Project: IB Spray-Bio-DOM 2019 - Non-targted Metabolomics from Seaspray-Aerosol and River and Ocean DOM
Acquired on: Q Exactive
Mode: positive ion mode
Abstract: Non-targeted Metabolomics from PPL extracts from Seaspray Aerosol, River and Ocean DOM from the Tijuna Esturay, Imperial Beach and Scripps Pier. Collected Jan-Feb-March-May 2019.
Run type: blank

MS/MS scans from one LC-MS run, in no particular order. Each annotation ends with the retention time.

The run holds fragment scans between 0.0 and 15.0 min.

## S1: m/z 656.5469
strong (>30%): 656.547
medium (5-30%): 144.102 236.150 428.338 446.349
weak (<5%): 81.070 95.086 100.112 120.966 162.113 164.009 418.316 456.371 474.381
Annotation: DGTS or DGTA betaine lipid; DGTS 28:0; C38H73NO7; [M+H]+. It comes off at 10.8 min.
Fragment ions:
81.070 C6H9+
95.086 C7H11+
100.112 C6H14N+
144.102 C7H14NO2+
162.113 C7H16NO3+
236.150 C10H22NO5+
418.316 C22H44NO6+
428.338 C24H46NO5+
446.349 C24H48NO6+
474.381 C26H52NO6+
656.547 precursor

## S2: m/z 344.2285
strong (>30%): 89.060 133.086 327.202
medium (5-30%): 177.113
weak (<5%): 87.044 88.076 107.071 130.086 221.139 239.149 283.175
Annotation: [M+NH4]+ of C14H30O8: heptaethylene glycol, OCCOCCOCCOCCOCCOCCOCCO, or an isomer much like it. Class: Organooxygen compounds. It comes off at 11.1 min.
Chance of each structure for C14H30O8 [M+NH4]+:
0.48 heptaethylene glycol, OCCOCCOCCOCCOCCOCCOCCO
0.52 not listed
Fragment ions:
89.060 C4H9O2+
133.086 C6H13O3+
177.113 C8H17O4+
239.149 C10H23O6+
327.202 C14H31O8+ (NH3 lost)

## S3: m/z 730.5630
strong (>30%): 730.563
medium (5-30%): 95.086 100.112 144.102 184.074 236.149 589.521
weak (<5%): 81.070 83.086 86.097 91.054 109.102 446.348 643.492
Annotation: DGTS or DGTA betaine lipid; DGTS 34:5; C44H75NO7; [M+H]+. It comes off at 10.8 min.
Fragment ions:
81.070 C6H9+
83.086 C6H11+
91.054 C7H7+
95.086 C7H11+
100.112 C6H14N+
109.102 C8H13+
144.102 C7H14NO2+
236.149 C10H22NO5+
446.348 C24H48NO6+
589.521 C38H69O4+
730.563 precursor

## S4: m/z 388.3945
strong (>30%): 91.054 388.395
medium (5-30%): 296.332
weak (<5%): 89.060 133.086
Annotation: [M]+ of C27H50N: N-Benzyldimethylstearyl ammonium, CCCCCCCCCCCCCCCCCC[N+](C)(C)Cc1ccccc1, or an isomer much like it. Class: Benzene and substituted derivatives. It comes off at 10.6 min.
Chance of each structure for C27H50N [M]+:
0.97 N-Benzyldimethylstearyl ammonium, CCCCCCCCCCCCCCCCCC[N+](C)(C)Cc1ccccc1
0.03 not listed
Fragment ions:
91.054 C7H7+
296.332 C20H42N+ (C7H8 lost)
388.395 precursor

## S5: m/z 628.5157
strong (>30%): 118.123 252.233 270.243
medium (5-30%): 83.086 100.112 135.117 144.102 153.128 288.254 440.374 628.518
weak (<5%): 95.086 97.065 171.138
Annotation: Likely formula C36H69NO7 ([M+H]+, ion C36H70NO7+). Class: Fatty Acyls. It comes off at 12.0 min.
Chance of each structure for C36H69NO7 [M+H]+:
0.16 CCCCCCCC(O)CC(=O)OC(CCCCCCC)CC(=O)OC(CCCCCCC)CC(=O)NC(CO)CC(C)C (in silico)
0.84 not listed
Fragment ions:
83.086 C6H11+
100.112 C6H14N+
118.123 C6H16NO+
135.117 C10H15+
144.102 C7H14NO2+
153.128 C10H17O+
171.138 C10H19O2+
252.233 C16H30NO+
270.243 C16H32NO2+
288.254 C16H34NO3+
440.374 C26H50NO4+
628.518 precursor

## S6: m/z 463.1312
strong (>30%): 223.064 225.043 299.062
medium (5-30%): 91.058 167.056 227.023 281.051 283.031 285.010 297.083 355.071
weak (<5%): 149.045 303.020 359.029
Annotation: Ion formula C23H22F3N2O3S+; adduct and structure open. It comes off at 10.9 min.
Fragment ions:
91.058 C4H11S+
297.083 C20H10FN2+
299.062 C16H9F2N2O2+
355.071 C19H10F3N2O2+

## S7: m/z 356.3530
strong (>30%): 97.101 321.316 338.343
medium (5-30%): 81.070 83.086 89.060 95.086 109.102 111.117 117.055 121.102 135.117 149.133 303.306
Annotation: Ion formula C22H46NO2+; adduct and structure open. Class: Fatty Acyls. It comes off at 11.2 min.
Fragment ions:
81.070 C6H9+
83.086 C6H11+
95.086 C7H11+
97.101 C7H13+
109.102 C8H13+
111.117 C8H15+
121.102 C9H13+
135.117 C10H15+
149.133 C11H17+
303.306 C22H39+ (2 H2O + NH3 lost)
321.316 C22H41O+ (H2O + NH3 lost)
338.343 C22H44NO+ (H2O lost)

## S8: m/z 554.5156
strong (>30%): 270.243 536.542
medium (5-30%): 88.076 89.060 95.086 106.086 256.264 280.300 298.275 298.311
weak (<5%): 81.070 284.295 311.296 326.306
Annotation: Likely formula C34H67NO4 ([M+H]+, ion C34H68NO4+). Class: Fatty Acyls. It comes off at 11.5 min.
Chance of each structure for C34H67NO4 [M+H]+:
0.12 CCCCCCCCCCCCCCCCCC(=O)OCCN(CCO)C(=O)CCCCCCCCCCC (in silico)
0.04 2-(2-dodecanoyloxyethylamino)ethyl octadecanoate, CCCCCCCCCCCCCCCCCC(=O)OCCNCCOC(=O)CCCCCCCCCCC
0.84 not listed
Fragment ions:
81.070 C6H9+
88.076 C4H10NO+
95.086 C7H11+
106.086 C4H12NO2+
256.264 C16H34NO+
270.243 C16H32NO2+
280.300 C19H38N+
284.295 C18H38NO+
298.275 C18H36NO2+
298.311 C19H40NO+
326.306 C20H40NO2+

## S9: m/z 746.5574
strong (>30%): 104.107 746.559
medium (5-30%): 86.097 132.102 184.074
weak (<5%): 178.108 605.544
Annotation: Likely formula C44H75NO8 ([M+H]+, ion C44H76NO8+). Class: Glycerolipids. It comes off at 10.9 min.
Fragment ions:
86.097 C5H12N+
104.107 C5H14NO+
132.102 C6H14NO2+
746.559 precursor

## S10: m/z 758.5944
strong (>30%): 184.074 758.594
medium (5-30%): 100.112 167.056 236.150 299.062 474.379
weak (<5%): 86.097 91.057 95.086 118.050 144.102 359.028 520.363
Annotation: DGTS or DGTA betaine lipid; DGTS 36:5; C46H79NO7; [M+H]+. Sum composition; the individual chains are not resolved. It comes off at 11.0 min.
Fragment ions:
95.086 C7H11+
100.112 C6H14N+
118.050 C4H8NO3+
144.102 C7H14NO2+
167.056 C5H11O6+
236.150 C10H22NO5+
474.379 C26H52NO6+
758.594 precursor

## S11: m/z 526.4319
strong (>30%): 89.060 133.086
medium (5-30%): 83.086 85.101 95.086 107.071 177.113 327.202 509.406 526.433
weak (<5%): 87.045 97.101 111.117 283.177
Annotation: Likely formula C27H56O8 ([M+NH4]+, ion C27H60NO8+). Class: Organooxygen compounds. It comes off at 11.1 min.
Chance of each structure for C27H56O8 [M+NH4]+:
0.19 CCCCCCCCCCCCCOCCOCCOCCOCCOCCOCCOCCO
0.10 CCCCCCCCCCCC(C)OCCOCCOCCOCCOCCOCCOCCO (in silico)
0.71 not listed
Fragment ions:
83.086 C6H11+
85.101 C6H13+
87.045 C4H7O2+
95.086 C7H11+
107.071 C4H11O3+
327.202 C14H31O8+
509.406 C27H57O8+ (NH3 lost)
526.433 precursor

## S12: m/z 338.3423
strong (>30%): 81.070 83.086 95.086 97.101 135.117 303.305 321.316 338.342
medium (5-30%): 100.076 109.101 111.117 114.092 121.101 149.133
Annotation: Ion formula C22H44NO+; adduct and structure open. Class: Fatty Acyls. It comes off at 11.5 min.
Fragment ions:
81.070 C6H9+
83.086 C6H11+
95.086 C7H11+
97.101 C7H13+
100.076 C5H10NO+
109.101 C8H13+
111.117 C8H15+
114.092 C6H12NO+
121.101 C9H13+
135.117 C10H15+
149.133 C11H17+
303.305 C22H39+ (H2O + NH3 lost)
321.316 C22H41O+ (NH3 lost)
338.342 precursor

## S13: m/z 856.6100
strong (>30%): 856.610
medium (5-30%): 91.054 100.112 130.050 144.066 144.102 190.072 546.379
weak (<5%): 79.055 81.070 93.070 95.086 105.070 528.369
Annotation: [M+H]+ of DGTS 44:12, C54H81NO7 (rule-based lipid annotation). It comes off at 11.2 min.
Fragment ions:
79.055 C6H7+
81.070 C6H9+
91.054 C7H7+
93.070 C7H9+
95.086 C7H11+
100.112 C6H14N+
105.070 C8H9+
130.050 C5H8NO3+
144.066 C6H10NO3+
144.102 C7H14NO2+
190.072 C7H12NO5+
528.369 C32H50NO5+
546.379 C32H52NO6+
856.610 precursor

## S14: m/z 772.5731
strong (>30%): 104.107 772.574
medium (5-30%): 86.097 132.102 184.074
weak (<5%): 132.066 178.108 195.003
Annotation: Best ion formula, uncertain: C46H78NO8+. It comes off at 10.8 min.
Fragment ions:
86.097 C5H12N+
104.107 C5H14NO+
132.102 C6H14NO2+
184.074 C9H12O4+•
772.574 precursor

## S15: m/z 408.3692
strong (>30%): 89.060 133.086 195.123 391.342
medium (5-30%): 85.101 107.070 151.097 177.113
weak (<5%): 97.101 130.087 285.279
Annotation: Likely formula C22H46O5 ([M+NH4]+, ion C22H50NO5+). Class: Organooxygen compounds. It comes off at 11.4 min.
Chance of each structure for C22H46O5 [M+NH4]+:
0.56 2-[2-[2-(2-tetradecoxyethoxy)ethoxy]ethoxy]ethanol, CCCCCCCCCCCCCCOCCOCCOCCOCCO
0.44 not listed
Fragment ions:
85.101 C6H13+
107.070 C4H11O3+
151.097 C6H15O4+
195.123 C8H19O5+
391.342 C22H47O5+ (NH3 lost)

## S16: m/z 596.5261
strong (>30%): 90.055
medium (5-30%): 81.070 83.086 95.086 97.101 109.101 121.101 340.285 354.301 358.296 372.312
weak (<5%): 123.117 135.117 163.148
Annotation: Likely formula C36H69NO5 ([M+H]+, ion C36H70NO5+). Class: Carboxylic acids and derivatives. It comes off at 13.0 min.
Chance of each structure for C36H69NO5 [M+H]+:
0.20 COC(=O)CNC(=O)CC(CCCCCCCCCCCC(C)C)OC(=O)CCCCCCCCCCCCC(C)C (in silico)
0.80 not listed
Fragment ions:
81.070 C6H9+
83.086 C6H11+
90.055 C3H8NO2+
95.086 C7H11+
97.101 C7H13+
109.101 C8H13+
121.101 C9H13+
135.117 C10H15+
340.285 C20H38NO3+
354.301 C21H40NO3+
358.296 C20H40NO4+
372.312 C21H42NO4+

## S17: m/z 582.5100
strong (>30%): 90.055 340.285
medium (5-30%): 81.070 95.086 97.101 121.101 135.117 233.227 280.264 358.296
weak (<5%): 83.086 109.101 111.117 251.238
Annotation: Ion formula C35H68NO5+; adduct and structure open. Class: Carboxylic acids and derivatives. It comes off at 11.3 min.
Fragment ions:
81.070 C6H9+
83.086 C6H11+
90.055 C3H8NO2+
95.086 C7H11+
97.101 C7H13+
121.101 C9H13+
135.117 C10H15+
233.227 C17H29+
280.264 C18H34NO+
340.285 C20H38NO3+
358.296 C20H40NO4+

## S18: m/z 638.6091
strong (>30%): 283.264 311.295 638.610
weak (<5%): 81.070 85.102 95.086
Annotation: Ion formula C40H80NO4+; adduct and structure open. It comes off at 10.9 min.
Fragment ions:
283.264 C18H35O2+
311.295 C20H39O2+
638.610 precursor

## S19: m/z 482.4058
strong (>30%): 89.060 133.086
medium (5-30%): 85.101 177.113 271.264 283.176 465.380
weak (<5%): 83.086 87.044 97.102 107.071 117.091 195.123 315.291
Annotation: Likely formula C25H52O7 ([M+NH4]+, ion C25H56NO7+). Class: Organooxygen compounds. It comes off at 11.1 min.
Chance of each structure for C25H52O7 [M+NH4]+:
0.30 CCCCCCCCCCCCCOCCOCCOCCOCCOCCOCCO
0.09 CC(C)CCCCCCCCCCOCCOCCOCCOCCOCCOCCO
0.61 not listed
Fragment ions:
85.101 C6H13+
283.176 C12H27O7+
465.380 C25H53O7+ (NH3 lost)

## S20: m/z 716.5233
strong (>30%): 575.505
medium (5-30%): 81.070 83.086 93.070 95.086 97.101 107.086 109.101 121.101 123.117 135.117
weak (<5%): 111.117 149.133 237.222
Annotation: [M+H]+ of PE 34:2, C39H74NO8P (rule-based lipid annotation). It comes off at 10.9 min.
Fragment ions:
81.070 C6H9+
83.086 C6H11+
93.070 C7H9+
95.086 C7H11+
97.101 C7H13+
107.086 C8H11+
109.101 C8H13+
111.117 C8H15+
121.101 C9H13+
123.117 C9H15+
135.117 C10H15+
149.133 C11H17+
237.222 C16H29O+
575.505 C37H67O4+

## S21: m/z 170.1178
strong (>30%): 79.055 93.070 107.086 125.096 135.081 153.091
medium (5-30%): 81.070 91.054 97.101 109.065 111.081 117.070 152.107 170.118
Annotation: Ion formula C9H16NO2+; adduct and structure open. It comes off at 10.7 min.
Fragment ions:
79.055 C6H7+ (C3H9NO2 lost)
81.070 C6H9+ (C3H7NO2 lost)
91.054 C7H7+ (C2H9NO2 lost)
93.070 C7H9+ (C2H7NO2 lost)
97.101 C7H13+ (C2H3NO2 lost)
107.086 C8H11+ (CH5NO2 lost)
109.065 C7H9O+ (C2H7NO lost)
111.081 C7H11O+ (C2H5NO lost)
117.070 C9H9+ (2 H2O + NH3 lost)
125.096 C8H13O+ (CH3NO lost)
135.081 C9H11O+ (H2O + NH3 lost)
152.107 C9H14NO+ (H2O lost)
153.091 C9H13O2+ (NH3 lost)
170.118 precursor
